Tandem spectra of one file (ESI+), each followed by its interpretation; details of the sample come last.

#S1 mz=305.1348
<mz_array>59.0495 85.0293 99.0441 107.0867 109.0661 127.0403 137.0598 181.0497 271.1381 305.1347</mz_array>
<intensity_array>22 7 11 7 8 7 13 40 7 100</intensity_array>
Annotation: Fragments: 181.0497 C9H9O4+, 59.0495 C3H7O+. C15H22NaO5+; most likely C15H22O5 as [M+Na]+. No structure assigned. (p = 0.91). It comes off at 2.5 min.

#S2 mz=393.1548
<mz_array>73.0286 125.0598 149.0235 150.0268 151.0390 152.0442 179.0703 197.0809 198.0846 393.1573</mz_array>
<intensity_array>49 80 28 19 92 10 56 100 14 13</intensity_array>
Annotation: The ion is C20H25O8+. Likely class: Organooxygen compounds. (p = 1.00). It comes off at 2.1 min.

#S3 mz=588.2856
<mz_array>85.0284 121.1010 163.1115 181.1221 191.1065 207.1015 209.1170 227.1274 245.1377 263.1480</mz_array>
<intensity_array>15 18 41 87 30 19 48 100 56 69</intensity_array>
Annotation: Main product ions: 263.1480 C12H23O6+, 227.1274 C12H19O4+, 181.1221 C11H17O2+. The ion is C24H46NO15+. (p = 0.93). It comes off at 2.1 min.

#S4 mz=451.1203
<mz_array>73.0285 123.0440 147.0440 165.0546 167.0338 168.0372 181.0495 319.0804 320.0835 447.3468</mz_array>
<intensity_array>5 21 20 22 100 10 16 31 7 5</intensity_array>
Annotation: C21H23O11+; most likely C21H22O11 as [M+H]+. No structure assigned. Likely class: Flavonoids. (p = 0.95). It comes off at 2.2 min.

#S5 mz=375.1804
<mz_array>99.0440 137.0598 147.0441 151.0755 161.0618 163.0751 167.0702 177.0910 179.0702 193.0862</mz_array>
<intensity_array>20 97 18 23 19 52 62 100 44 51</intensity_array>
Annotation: The ion is C21H27O6+. (p = 1.00). It comes off at 2.6 min.
Ranked candidates: 0.18 COc1cc(CC(CO)C(CO)Cc2cc(OC)c(O)c(OC)c2)ccc1O as [M+H-H2O]+ | 0.04 COc1cc(CC2COCC2Cc2cc(OC)c(O)c(OC)c2)ccc1O as [M+H]+ (in silico) | 0.78 other

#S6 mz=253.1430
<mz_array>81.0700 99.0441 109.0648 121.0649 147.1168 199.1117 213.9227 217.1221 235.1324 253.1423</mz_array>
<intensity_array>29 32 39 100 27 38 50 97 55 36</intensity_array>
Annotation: Fragments: 217.1221 C14H17O2+, 121.0649 C8H9O+. The ion is C14H21O4+. (p = 0.98). It comes off at 2.3 min.

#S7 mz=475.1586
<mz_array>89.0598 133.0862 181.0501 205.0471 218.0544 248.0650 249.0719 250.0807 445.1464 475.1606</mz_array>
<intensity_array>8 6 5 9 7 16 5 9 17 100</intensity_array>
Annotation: C22H28NaO10+; most likely C22H28O10 as [M+Na]+. No structure assigned. (p = 0.90). It comes off at 2.3 min.
Ranked candidates for C22H28O10 [M+Na]+: 0.11 COc1cc(C(O)C(CO)Oc2c(OC)cc(C(=O)CCO)cc2OC)cc(OC)c1O (in silico) | 0.03 COc1cc(C(O)C(CO)Oc2c(OC)cc(C3OC3CO)cc2OC)cc(OC)c1O (in silico) | 0.86 other

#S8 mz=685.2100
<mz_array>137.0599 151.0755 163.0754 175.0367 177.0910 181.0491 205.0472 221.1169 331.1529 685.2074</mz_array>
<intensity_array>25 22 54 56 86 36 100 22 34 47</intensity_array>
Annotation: C32H38NaO15+; most likely C32H38O15 as [M+Na]+. No structure assigned. Another ion of the same compound would help confirm this. (p = 0.91). It comes off at 2.4 min.

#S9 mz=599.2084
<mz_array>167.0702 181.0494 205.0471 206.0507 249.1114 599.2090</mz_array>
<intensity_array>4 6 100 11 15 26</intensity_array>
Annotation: Peaks explained: 205.0471 C9H10NaO4+, 181.0494 C9H9O4+. C29H36NaO12+; most likely C29H36O12 as [M+Na]+. No structure assigned. (p = 0.99). It comes off at 2.4 min.

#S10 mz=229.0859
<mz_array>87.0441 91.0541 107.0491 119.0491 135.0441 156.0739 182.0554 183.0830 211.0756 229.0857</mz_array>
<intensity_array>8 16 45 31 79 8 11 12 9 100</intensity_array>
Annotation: The ion is C14H13O3+. (p = 1.00). It comes off at 2.3 min.

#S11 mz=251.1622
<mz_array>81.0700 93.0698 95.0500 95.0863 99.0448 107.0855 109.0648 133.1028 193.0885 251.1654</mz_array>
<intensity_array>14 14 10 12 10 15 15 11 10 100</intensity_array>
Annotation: The ion is C15H23O3+. (p = 1.00). It comes off at 2.9 min.

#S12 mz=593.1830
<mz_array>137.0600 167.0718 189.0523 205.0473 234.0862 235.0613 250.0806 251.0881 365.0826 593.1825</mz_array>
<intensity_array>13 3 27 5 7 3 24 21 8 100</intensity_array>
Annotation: C26H34NaO14+; most likely C26H34O14 as [M+Na]+. No structure assigned. Likely class: Tannins. (p = 0.97). It comes off at 2.2 min.
Ranked candidates for C26H34O14 [M+Na]+: 0.19 COc1cc(C(=O)OCC2OC(Oc3c(OC)cc(CC(O)CO)cc3OC)C(O)C(O)C2O)cc(OC)c1O (in silico) | 0.81 other

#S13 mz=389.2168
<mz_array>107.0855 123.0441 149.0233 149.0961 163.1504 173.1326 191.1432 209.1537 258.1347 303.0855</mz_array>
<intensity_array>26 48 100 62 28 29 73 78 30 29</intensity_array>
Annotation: Assigned ions: 209.1537 C13H21O2+, 191.1432 C13H19O+, 149.0961 C10H13O+, 149.0233 C8H5O3+. C19H33O8+; most likely C19H32O8 as [M+H]+. No structure assigned. (p = 0.93). It comes off at 2.1 min.

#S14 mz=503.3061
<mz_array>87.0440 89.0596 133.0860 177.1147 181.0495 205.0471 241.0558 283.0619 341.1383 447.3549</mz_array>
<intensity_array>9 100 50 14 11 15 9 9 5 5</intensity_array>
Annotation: Level 3: C22H46O12 | [M+H]+ | undecaethylene glycol or isomer | OCCOCCOCCOCCOCCOCCOCCOCCOCCOCCOCCO. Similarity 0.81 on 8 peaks. It comes off at 2.3 min.

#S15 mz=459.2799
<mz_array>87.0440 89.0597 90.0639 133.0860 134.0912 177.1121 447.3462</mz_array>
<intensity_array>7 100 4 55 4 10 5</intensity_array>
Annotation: decaethylene glycol, OCCOCCOCCOCCOCCOCCOCCOCCOCCOCCO; C20H42O11, [M+H]+. No standard was run. (p = 0.91). It comes off at 2.2 min.
Ranked candidates for C20H42O11 [M+H]+: 0.91 decaethylene glycol, OCCOCCOCCOCCOCCOCCOCCOCCOCCOCCO | 0.09 other

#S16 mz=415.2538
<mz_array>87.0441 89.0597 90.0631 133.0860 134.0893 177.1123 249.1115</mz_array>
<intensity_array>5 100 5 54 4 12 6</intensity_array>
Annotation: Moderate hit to Nonaethylene glycol, OCCOCCOCCOCCOCCOCCOCCOCCOCCO; C18H38O10 as [M+H]+. The formula is firmer than the structure. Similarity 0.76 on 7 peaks. It comes off at 2.1 min.

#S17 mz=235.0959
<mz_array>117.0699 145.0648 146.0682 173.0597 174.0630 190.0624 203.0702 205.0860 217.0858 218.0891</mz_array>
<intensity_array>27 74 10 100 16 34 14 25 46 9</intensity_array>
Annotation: Fragment formulas: 173.0597 C11H9O2+, 145.0648 C10H9O+. The ion is C13H15O4+. (p = 1.00). It comes off at 2.6 min.

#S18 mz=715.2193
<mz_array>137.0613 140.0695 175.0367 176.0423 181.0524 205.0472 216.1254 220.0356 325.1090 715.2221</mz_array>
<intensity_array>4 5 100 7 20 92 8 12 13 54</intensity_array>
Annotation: C33H40NaO16+; most likely C33H40O16 as [M+Na]+. No structure assigned. Another ion of the same compound would help confirm this. (p = 0.92). It comes off at 2.5 min.

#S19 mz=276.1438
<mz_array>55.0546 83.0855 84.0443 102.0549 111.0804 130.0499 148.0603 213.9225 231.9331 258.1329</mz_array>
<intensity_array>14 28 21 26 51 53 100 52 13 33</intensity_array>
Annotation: Peaks explained: 258.1329 C12H20NO5+, 148.0603 C5H10NO4+, 130.0499 C5H8NO3+, 111.0804 C7H11O+, 102.0549 C4H8NO2+, 83.0855 C6H11+. C12H22NO6+; most likely C12H21NO6 as [M+H]+. No structure assigned. (p = 0.99). It comes off at 1.8 min.

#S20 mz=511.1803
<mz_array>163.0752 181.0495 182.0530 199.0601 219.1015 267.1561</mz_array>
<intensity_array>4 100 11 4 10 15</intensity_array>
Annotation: The ion is C24H31O12+. (p = 0.96). It comes off at 2.5 min.

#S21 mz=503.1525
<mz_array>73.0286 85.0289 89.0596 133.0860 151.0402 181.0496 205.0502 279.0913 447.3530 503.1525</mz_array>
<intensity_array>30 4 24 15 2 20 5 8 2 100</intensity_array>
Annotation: The ion is C23H28NaO11+. Another ion of the same compound would help confirm this. (p = 0.92). It comes off at 2.5 min.

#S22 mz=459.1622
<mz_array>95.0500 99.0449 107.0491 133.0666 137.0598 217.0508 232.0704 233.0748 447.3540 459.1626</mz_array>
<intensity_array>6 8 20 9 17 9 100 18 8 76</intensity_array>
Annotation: Fragment formulas: 217.0508 C12H9O4+, 137.0598 C8H9O2+, 107.0491 C7H7O+, 99.0449 C5H7O2+. C22H28NaO9+; most likely C22H28O9 as [M+Na]+. No structure assigned. (p = 0.97). It comes off at 2.7 min.
Ranked candidates for C22H28O9 [M+Na]+: 0.44 COc1cc(C(O)C(CO)Oc2c(OC)cc(C=CCO)cc2OC)cc(OC)c1O | 0.56 other

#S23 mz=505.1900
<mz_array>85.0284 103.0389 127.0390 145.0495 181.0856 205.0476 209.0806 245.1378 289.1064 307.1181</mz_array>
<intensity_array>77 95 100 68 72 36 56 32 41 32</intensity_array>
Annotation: Assigned ions: 181.0856 C10H13O3+, 127.0390 C6H7O3+, 103.0389 C4H7O3+, 85.0284 C4H5O2+. C22H33O13+; most likely C22H32O13 as [M+H]+. No structure assigned. (p = 0.91). It comes off at 1.9 min.

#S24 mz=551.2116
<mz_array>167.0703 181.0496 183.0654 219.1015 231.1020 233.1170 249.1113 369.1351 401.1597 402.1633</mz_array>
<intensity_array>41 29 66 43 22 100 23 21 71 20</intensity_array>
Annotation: The ion is C27H35O12+. (p = 0.98). It comes off at 2.6 min.

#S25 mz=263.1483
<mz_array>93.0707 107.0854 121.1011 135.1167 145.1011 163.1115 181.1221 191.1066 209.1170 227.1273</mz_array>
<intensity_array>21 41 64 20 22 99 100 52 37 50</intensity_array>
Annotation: C12H23O6+; most likely C12H22O6 as [M+H]+. No structure assigned. (p = 0.99). It comes off at 2.1 min.

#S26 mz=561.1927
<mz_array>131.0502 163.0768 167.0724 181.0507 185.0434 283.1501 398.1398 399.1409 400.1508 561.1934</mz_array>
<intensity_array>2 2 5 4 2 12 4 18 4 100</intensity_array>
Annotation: Assigned ions: 181.0507 C9H9O4+, 131.0502 C9H7O+. C26H34NaO12+; most likely C26H34O12 as [M+Na]+. No structure assigned. (p = 0.94). It comes off at 2.0 min.

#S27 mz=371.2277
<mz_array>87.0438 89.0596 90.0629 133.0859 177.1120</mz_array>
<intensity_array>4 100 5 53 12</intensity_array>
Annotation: Octaethylene glycol, OCCOCCOCCOCCOCCOCCOCCOCCO; C16H34O9, [M+H]+. No standard was run. (p = 0.92). It comes off at 2.0 min.
Ranked candidates for C16H34O9 [M+H]+: 0.92 Octaethylene glycol, OCCOCCOCCOCCOCCOCCOCCOCCO | 0.08 other

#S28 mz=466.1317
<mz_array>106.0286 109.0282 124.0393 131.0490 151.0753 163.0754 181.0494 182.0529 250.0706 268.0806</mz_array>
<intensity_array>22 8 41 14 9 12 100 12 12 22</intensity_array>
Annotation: Main product ions: 181.0494 C9H9O4+, 124.0393 C6H6NO2+, 106.0286 C6H4NO+. C21H24NO11+; most likely C21H23NO11 as [M+H]+. No structure assigned. (p = 0.97). It comes off at 1.8 min.

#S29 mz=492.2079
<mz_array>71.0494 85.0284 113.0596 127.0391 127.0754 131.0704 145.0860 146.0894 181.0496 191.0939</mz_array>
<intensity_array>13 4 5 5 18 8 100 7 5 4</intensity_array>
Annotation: Peaks explained: 145.0860 C7H13O3+, 131.0704 C6H11O3+, 127.0754 C7H11O2+, 71.0494 C4H7O+. C21H34NO12+; most likely C21H30O12 as [M+NH4]+. No structure assigned. (p = 0.91). It comes off at 2.7 min.

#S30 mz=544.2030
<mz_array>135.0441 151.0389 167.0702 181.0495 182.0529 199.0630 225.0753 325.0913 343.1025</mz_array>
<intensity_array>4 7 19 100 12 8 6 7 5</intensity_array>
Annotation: C24H34NO13+; most likely C24H30O13 as [M+NH4]+. No structure assigned. Likely class: Tannins. (p = 0.99). It comes off at 2.2 min.
Ranked candidates for C24H30O13 [M+NH4]+: 0.18 COc1cc(C(=O)OCC2OC(Oc3c(OC)cc(CO)cc3OC)C(O)C(O)C2O)cc(OC)c1O (in silico) | 0.03 COc1cc(COC2OC(COC(=O)c3cc(OC)c(O)c(OC)c3)C(O)C(O)C2O)cc(OC)c1O (in silico) | 0.79 other

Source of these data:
Source: Homo sapiens
Instrument: Q Exactive
Preparation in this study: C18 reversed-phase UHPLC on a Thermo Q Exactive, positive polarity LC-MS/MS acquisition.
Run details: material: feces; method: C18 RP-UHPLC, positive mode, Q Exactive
Dataset: ONR HumanStudy
